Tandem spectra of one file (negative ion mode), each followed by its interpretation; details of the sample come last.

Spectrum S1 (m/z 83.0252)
40.0069 1147
41.0146 3667
68.0018 982 (C2N2O-•)
83.0252 10000 (precursor)
Interpretation: Likely formula C3H4N2O ([M-H]-, ion C3H3N2O-). Retention time: 12.4 min. Collision energy 77.
Candidates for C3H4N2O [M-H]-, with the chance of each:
- N-cyanoacetamide, CC(=O)NC#N: 0.43
- something else: 0.57

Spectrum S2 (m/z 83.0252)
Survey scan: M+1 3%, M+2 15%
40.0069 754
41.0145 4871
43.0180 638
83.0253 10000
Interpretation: Composition C3H3N2O-; not identified further. Retention time: 12.1 min. Collision energy 77.
Candidates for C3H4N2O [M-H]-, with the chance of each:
- 1,3-Dihydroimidazol-2-one, O=c1[nH]cc[nH]1: 0.28
- Cyanoacetamide, N#CCC(N)=O: 0.04
- 4H-1,3-oxazol-5-imine, N=C1CN=CO1: 0.04
- something else: 0.64

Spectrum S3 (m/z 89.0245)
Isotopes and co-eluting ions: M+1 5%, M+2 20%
41.9686 921
43.0190 4915 (C2H3O- (loss of CH2O2))
82.8811 848
89.0245 10000 (precursor)
Interpretation: Composition C3H5O3-; not identified further. Retention time: 12.1 min. Collision energy 77.

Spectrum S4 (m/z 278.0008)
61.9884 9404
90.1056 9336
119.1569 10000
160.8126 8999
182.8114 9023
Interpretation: No confident match or formula. Retention time: 12.4 min. Collision energy 77.

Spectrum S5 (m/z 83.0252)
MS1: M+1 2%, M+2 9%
40.0069 580
41.0146 4270
68.0018 779 (C2N2O-•)
68.9299 498
83.0253 10000 (precursor)
Interpretation: Likely formula C3H4N2O ([M-H]-, ion C3H3N2O-). Retention time: 12.2 min. Collision energy 77.
Candidates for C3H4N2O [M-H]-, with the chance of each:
- N-cyanoacetamide, CC(=O)NC#N: 0.43
- something else: 0.57

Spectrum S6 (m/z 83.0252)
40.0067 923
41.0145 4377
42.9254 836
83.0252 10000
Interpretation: Composition C3H3N2O-; not identified further. Retention time: 12.0 min. Collision energy 77.
Candidates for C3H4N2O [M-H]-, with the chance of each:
- 1,3-Dihydroimidazol-2-one, O=c1[nH]cc[nH]1: 0.28
- Cyanoacetamide, N#CCC(N)=O: 0.04
- 4H-1,3-oxazol-5-imine, N=C1CN=CO1: 0.04
- something else: 0.64

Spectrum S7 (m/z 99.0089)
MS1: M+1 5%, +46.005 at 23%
41.9986 521
55.0190 6597 (C3H3O- (loss of CO2))
59.9953 585
76.0159 539
99.0090 10000 (precursor)
Interpretation: Likely formula C4H4O3 ([M-H]-, ion C4H3O3-). Retention time: 12.1 min. Collision energy 77.
Candidates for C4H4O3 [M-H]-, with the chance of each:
- Succinic anhydride, O=C1CCC(=O)O1: 0.30
- something else: 0.70

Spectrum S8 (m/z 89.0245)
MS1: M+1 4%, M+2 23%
41.0035 1346 (C2HO- (loss of CH4O2))
43.0191 5503 (C2H3O- (loss of CH2O2))
71.0357 793
89.0244 10000 (precursor)
Interpretation: Composition C3H5O3-; not identified further. Retention time: 12.4 min. Collision energy 77.

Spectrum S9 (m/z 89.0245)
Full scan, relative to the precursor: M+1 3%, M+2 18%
43.0191 4514 (C2H3O- (loss of CH2O2))
57.0349 839
78.8735 811
89.0247 10000 (precursor)
Interpretation: Composition C3H5O3-; not identified further. Retention time: 12.2 min. Collision energy 77.

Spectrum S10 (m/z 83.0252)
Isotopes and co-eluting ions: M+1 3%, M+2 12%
40.0067 1015
41.0146 4526
41.9986 843 (CNO- (loss of C2H3N))
63.0347 549
68.0017 637 (C2N2O-•)
83.0252 10000 (precursor)
Interpretation: Likely formula C3H4N2O ([M-H]-, ion C3H3N2O-). Retention time: 12.5 min. Collision energy 77.
Candidates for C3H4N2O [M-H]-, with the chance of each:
- N-cyanoacetamide, CC(=O)NC#N: 0.43
- something else: 0.57

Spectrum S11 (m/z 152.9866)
41.0237 884
55.0644 1202
72.9471 1060
79.9577 1085
80.9653 10000 (HO3S- (loss of C3H4O2))
147.9823 1083
152.9868 4219 (precursor)
Interpretation: Likely formula C3H6O5S ([M-H]-, ion C3H5O5S-). Retention time: 12.5 min. Collision energy 77.
Candidates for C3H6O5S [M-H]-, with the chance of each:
- 3-Sulfopropanoic acid, O=C(O)CCS(=O)(=O)O: 0.20
- 2-oxopropyl hydrogen sulfate, CC(=O)COS(=O)(=O)O: 0.08
- 3-sulfolactaldehyde, O=CC(O)CS(=O)(=O)O: 0.08
- something else: 0.64

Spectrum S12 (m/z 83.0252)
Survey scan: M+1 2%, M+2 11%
41.0145 4500
41.9984 615 (CNO- (loss of C2H3N))
54.0492 532
83.0252 10000 (precursor)
Interpretation: Composition C3H3N2O-; not identified further. Retention time: 12.3 min. Collision energy 77.
Candidates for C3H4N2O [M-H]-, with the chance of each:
- 1,3-Dihydroimidazol-2-one, O=c1[nH]cc[nH]1: 0.28
- Cyanoacetamide, N#CCC(N)=O: 0.05
- 4H-1,3-oxazol-5-imine, N=C1CN=CO1: 0.04
- something else: 0.63

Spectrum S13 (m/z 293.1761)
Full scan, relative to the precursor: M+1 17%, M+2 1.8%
192.1157 1547 (C12H16O2-•)
220.1474 4590 (C14H20O2-•)
221.1551 10000 (C14H21O2- (loss of C3H4O2))
236.1054 4148 (C13H16O4-•)
248.1436 1038
Interpretation: Composition C17H25O4-; not identified further. Likely class: Prenol lipids. Retention time: 12.1 min. Collision energy 77.

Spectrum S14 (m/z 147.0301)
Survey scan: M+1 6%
57.0346 3213 (C3H5O- (loss of C2H2O4))
59.9450 364
61.9886 1115
85.0296 3159 (C4H5O2- (loss of CH2O3))
101.0246 1869 (C4H5O3- (loss of CH2O2))
103.0401 2659 (C4H7O3- (loss of CO2))
106.1382 330
129.0196 10000 (C5H5O4- (loss of H2O))
147.0305 3513 (precursor)
Interpretation: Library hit: 2-Hydroxyglutaric acid; C5H8O5; [M-H]-; O=C(O)CCC(O)C(=O)O. The isomer 3-Hydroxyglutaric acid (O=C(O)CC(O)CC(=O)O) fits about as well. Compound class: Hydroxy acids and derivatives. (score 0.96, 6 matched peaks). Retention time: 12.4 min. Collision energy 77.

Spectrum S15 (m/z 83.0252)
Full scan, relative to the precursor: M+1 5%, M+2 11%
40.0067 612
40.0195 728 (C2H2N- (loss of HNCO))
41.0146 4001
68.0018 645 (C2N2O-•)
83.0253 10000 (precursor)
Interpretation: Likely formula C3H4N2O ([M-H]-, ion C3H3N2O-). Retention time: 12.1 min. Collision energy 77.
Candidates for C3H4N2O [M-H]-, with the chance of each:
- N-cyanoacetamide, CC(=O)NC#N: 0.43
- something else: 0.57

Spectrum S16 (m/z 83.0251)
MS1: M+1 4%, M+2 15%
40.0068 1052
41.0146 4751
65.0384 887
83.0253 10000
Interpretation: Composition C3H3N2O-; not identified further. Retention time: 12.0 min. Collision energy 77.

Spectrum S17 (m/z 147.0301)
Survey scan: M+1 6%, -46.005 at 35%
57.0347 5210 (C3H5O- (loss of C2H2O4))
78.0669 1713
85.0296 4819 (C4H5O2- (loss of CH2O3))
101.0248 3069 (C4H5O3- (loss of CH2O2))
103.0403 4365 (C4H7O3- (loss of CO2))
129.0195 10000 (C5H5O4- (loss of H2O))
147.0306 2415 (precursor)
Interpretation: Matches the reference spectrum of 2-Hydroxyglutaric acid. Formula C5H8O5, ion [M-H]-, structure O=C(O)CCC(O)C(=O)O. The spectrum does not separate it from 3-Hydroxyglutaric acid (O=C(O)CC(O)CC(=O)O). (Organic acids and derivatives / Hydroxy acids and derivatives). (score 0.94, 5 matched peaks). Retention time: 12.5 min. Collision energy 77.

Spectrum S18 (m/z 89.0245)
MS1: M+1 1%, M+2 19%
41.0034 1040 (C2HO- (loss of CH4O2))
43.0190 4734 (C2H3O- (loss of CH2O2))
59.9065 938
86.0551 923
89.0246 10000 (precursor)
Interpretation: Composition C3H5O3-; not identified further. Retention time: 12.3 min. Collision energy 77.

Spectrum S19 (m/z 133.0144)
43.0190 1276 (C2H3O- (loss of C2H2O4))
71.0139 4670 (C3H3O2- (loss of CH2O3))
72.9933 1583 (C2HO3- (loss of C2H4O2))
89.0244 951 (C3H5O3- (loss of CO2))
115.0038 10000 (C4H3O4- (loss of H2O))
133.0149 3517 (precursor)
Interpretation: Putatively Malic acid (C4H6O5, [M-H]-): O=C(O)CC(O)C(=O)O Regioisomers cannot be ruled out by MS2. Belongs to Organic acids and derivatives > Hydroxy acids and derivatives. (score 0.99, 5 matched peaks). Retention time: 12.4 min. Collision energy 77.

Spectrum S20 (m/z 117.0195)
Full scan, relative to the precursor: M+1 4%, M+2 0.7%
73.0296 10000 (C3H5O2- (loss of CO2))
99.0090 965 (C4H3O3- (loss of H2O))
117.0196 4407 (precursor)
Interpretation: Likely formula C4H6O4 ([M-H]-, ion C4H5O4-). Retention time: 12.0 min. Collision energy 77.
Candidates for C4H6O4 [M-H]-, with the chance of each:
- Succinic acid, O=C(O)CCC(=O)O: 0.36
- something else: 0.64

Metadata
Species: Escherichia coli
MS platform: Thermo Orbitrap Exploris 240
Preparation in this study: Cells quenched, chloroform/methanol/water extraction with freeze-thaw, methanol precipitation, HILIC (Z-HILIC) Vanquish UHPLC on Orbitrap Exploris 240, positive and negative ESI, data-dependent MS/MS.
Material: bacterial cell pellet
Time: 2 h
Strain: clinical isolate
Treatment: untreated growth control
Project: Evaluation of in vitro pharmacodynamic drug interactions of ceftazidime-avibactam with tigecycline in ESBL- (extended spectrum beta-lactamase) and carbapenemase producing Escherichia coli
